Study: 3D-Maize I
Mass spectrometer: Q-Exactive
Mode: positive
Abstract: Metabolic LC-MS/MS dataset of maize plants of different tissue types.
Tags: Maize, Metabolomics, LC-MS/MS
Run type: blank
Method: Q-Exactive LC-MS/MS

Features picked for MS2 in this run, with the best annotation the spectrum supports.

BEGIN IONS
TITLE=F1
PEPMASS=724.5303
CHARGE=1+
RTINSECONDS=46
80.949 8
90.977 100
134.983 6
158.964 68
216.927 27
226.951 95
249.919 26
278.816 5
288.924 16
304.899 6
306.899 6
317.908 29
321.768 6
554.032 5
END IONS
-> Unknown.

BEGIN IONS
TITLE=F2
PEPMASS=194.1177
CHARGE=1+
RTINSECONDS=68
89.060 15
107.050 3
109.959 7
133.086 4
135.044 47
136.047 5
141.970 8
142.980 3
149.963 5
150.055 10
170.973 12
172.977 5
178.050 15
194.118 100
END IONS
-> The ion is C11H16NO2+.
Candidates for C11H16NO2 [M]+, with the chance of each: 11% (4-carboxyphenyl)methyl-trimethylazanium, C[N+](C)(C)Cc1ccc(C(=O)O)cc1; 3% C[N+](C)(C)CC(=O)c1ccc(O)cc1 (in silico); 86% other
Peak formulas, by exact mass: 107.050 C7H7O+; 135.044 C8H7O2+; 150.055 C8H8NO2+; 194.118 C11H16NO2+ precursor

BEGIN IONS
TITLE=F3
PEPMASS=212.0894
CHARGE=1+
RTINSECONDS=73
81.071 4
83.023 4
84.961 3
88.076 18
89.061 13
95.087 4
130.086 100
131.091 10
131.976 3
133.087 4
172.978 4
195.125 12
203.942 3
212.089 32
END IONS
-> C8H15NNaO4+; most likely C8H15NO4 as [M+Na]+. No structure assigned. Likely class: Carboxylic acids and derivatives.
Candidates for C8H15NO4 [M+Na]+, with the chance of each: 20% CC(=O)OCCN(CCO)C(C)=O (in silico); 4% 2-(2-acetyloxyethylamino)ethyl acetate, CC(=O)OCCNCCOC(C)=O; 76% other
Peak formulas, by exact mass: 88.076 C4H10NO+; 95.087 C7H11+; 130.086 C6H12NO2+; 133.087 C6H13O3+; 212.089 C8H15NNaO4+ precursor

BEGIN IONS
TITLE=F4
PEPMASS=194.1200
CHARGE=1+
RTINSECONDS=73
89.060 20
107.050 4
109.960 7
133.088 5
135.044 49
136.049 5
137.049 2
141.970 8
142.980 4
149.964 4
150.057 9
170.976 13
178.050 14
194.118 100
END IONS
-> The ion is C11H16NO2+.
Peak formulas, by exact mass: 107.050 C7H7O+; 135.044 C8H7O2+; 194.118 C11H16NO2+ precursor

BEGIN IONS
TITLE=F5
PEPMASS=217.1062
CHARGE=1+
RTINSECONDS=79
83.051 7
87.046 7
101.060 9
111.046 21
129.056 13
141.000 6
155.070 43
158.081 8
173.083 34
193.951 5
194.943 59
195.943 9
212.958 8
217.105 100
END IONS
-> Unknown.

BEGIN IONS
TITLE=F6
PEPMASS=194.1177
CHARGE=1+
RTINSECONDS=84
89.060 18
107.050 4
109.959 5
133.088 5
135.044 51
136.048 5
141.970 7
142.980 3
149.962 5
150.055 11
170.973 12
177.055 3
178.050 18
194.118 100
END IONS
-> The ion is C11H16NO2+.
Candidates for C11H16NO2 [M]+, with the chance of each: 15% (4-carboxyphenyl)methyl-trimethylazanium, C[N+](C)(C)Cc1ccc(C(=O)O)cc1; 7% C[N+](C)(C)CC(=O)c1ccc(O)cc1 (in silico); 78% other
Peak formulas, by exact mass: 107.050 C7H7O+; 135.044 C8H7O2+; 150.055 C8H8NO2+; 194.118 C11H16NO2+ precursor

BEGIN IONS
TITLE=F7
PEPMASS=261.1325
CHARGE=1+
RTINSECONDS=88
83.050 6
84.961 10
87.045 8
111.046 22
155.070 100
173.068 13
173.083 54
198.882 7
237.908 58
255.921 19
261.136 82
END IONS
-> Unknown.

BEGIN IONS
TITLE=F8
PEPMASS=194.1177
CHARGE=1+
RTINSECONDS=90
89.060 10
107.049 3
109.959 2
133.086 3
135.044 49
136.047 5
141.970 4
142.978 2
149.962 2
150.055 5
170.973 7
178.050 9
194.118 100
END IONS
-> The ion is C11H16NO2+.
Peak formulas, by exact mass: 107.049 C7H7O+; 135.044 C8H7O2+; 150.055 C8H8NO2+; 194.118 C11H16NO2+ precursor

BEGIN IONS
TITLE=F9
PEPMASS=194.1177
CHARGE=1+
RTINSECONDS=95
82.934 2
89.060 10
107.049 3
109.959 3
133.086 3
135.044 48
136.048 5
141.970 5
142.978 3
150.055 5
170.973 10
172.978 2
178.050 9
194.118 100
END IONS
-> The ion is C11H16NO2+.
Candidates for C11H16NO2 [M]+, with the chance of each: 15% (4-carboxyphenyl)methyl-trimethylazanium, C[N+](C)(C)Cc1ccc(C(=O)O)cc1; 7% C[N+](C)(C)CC(=O)c1ccc(O)cc1 (in silico); 78% other
Peak formulas, by exact mass: 107.049 C7H7O+; 135.044 C8H7O2+; 150.055 C8H8NO2+; 194.118 C11H16NO2+ precursor

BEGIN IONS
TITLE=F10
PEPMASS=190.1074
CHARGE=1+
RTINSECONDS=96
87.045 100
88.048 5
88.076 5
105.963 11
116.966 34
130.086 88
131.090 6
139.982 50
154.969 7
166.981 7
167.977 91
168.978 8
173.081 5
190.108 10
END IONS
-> The ion is C8H16NO4+. Likely class: Carboxylic acids and derivatives.
Peak formulas, by exact mass: 87.045 C4H7O2+; 88.076 C4H10NO+; 130.086 C6H12NO2+; 173.081 C8H13O4+; 190.108 C8H16NO4+ precursor

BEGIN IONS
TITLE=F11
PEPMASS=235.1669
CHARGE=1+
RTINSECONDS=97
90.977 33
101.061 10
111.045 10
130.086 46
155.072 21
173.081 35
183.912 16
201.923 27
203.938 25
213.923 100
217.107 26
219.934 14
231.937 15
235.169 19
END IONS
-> No confident match or formula.

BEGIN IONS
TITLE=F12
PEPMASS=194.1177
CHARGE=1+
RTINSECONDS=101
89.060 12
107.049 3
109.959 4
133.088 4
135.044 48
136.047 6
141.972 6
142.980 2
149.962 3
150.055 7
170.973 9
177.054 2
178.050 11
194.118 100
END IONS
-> The ion is C11H16NO2+.
Candidates for C11H16NO2 [M]+, with the chance of each: 15% (4-carboxyphenyl)methyl-trimethylazanium, C[N+](C)(C)Cc1ccc(C(=O)O)cc1; 7% C[N+](C)(C)CC(=O)c1ccc(O)cc1 (in silico); 78% other
Peak formulas, by exact mass: 107.049 C7H7O+; 135.044 C8H7O2+; 150.055 C8H8NO2+; 194.118 C11H16NO2+ precursor

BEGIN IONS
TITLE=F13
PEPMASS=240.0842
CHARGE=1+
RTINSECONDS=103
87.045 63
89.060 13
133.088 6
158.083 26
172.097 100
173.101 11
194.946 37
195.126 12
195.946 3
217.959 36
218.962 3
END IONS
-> C9H15NNaO5+; most likely C9H15NO5 as [M+Na]+. No structure assigned. Likely class: Carboxylic acids and derivatives. Another ion of the same compound would help confirm this.
Peak formulas, by exact mass: 87.045 C4H7O2+; 89.060 C4H9O2+; 133.088 C6H13O3+; 172.097 C8H14NO3+

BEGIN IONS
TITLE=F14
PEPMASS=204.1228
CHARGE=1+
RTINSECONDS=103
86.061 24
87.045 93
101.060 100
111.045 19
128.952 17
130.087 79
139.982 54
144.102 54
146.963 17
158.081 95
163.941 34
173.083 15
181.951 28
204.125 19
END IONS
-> The ion is C9H18NO4+. Likely class: Carboxylic acids and derivatives.
Peak formulas, by exact mass: 86.061 C4H8NO+; 87.045 C4H7O2+; 101.060 C5H9O2+; 111.045 C6H7O2+; 130.087 C6H12NO2+; 144.102 C7H14NO2+; 158.081 C7H12NO3+; 204.125 C9H18NO4+ precursor

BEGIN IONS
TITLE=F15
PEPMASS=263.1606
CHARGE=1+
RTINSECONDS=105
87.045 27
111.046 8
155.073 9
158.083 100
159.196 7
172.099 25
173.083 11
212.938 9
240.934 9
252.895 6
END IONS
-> Unknown.

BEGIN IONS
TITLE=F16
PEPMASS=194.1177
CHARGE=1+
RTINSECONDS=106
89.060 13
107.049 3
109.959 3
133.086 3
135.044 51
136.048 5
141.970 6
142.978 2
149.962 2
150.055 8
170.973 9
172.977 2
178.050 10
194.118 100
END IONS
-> The ion is C11H16NO2+.
Candidates for C11H16NO2 [M]+, with the chance of each: 15% (4-carboxyphenyl)methyl-trimethylazanium, C[N+](C)(C)Cc1ccc(C(=O)O)cc1; 7% C[N+](C)(C)CC(=O)c1ccc(O)cc1 (in silico); 78% other
Peak formulas, by exact mass: 107.049 C7H7O+; 135.044 C8H7O2+; 150.055 C8H8NO2+; 194.118 C11H16NO2+ precursor

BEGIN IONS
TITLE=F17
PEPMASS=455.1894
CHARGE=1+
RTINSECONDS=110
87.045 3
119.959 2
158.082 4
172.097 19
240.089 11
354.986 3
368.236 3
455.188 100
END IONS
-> No confident match or formula.

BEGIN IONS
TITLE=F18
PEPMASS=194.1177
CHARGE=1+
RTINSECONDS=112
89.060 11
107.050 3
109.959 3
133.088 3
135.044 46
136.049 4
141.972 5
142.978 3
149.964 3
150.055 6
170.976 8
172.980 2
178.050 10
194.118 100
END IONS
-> The ion is C11H16NO2+.
Candidates for C11H16NO2 [M]+, with the chance of each: 15% (4-carboxyphenyl)methyl-trimethylazanium, C[N+](C)(C)Cc1ccc(C(=O)O)cc1; 7% C[N+](C)(C)CC(=O)c1ccc(O)cc1 (in silico); 78% other
Peak formulas, by exact mass: 107.050 C7H7O+; 135.044 C8H7O2+; 150.055 C8H8NO2+; 194.118 C11H16NO2+ precursor

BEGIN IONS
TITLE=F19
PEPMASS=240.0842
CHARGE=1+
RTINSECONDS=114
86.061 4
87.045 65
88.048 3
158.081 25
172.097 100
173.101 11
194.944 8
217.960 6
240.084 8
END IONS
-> C9H15NNaO5+; most likely C9H15NO5 as [M+Na]+. No structure assigned. Likely class: Carboxylic acids and derivatives. Another ion of the same compound would help confirm this.
Peak formulas, by exact mass: 86.061 C4H8NO+; 87.045 C4H7O2+; 158.081 C7H12NO3+; 172.097 C8H14NO3+; 240.084 C9H15NNaO5+ precursor

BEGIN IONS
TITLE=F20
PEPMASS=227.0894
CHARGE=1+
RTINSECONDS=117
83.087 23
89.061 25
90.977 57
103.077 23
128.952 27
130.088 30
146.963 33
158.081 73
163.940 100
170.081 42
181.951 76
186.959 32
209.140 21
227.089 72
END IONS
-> No annotation.
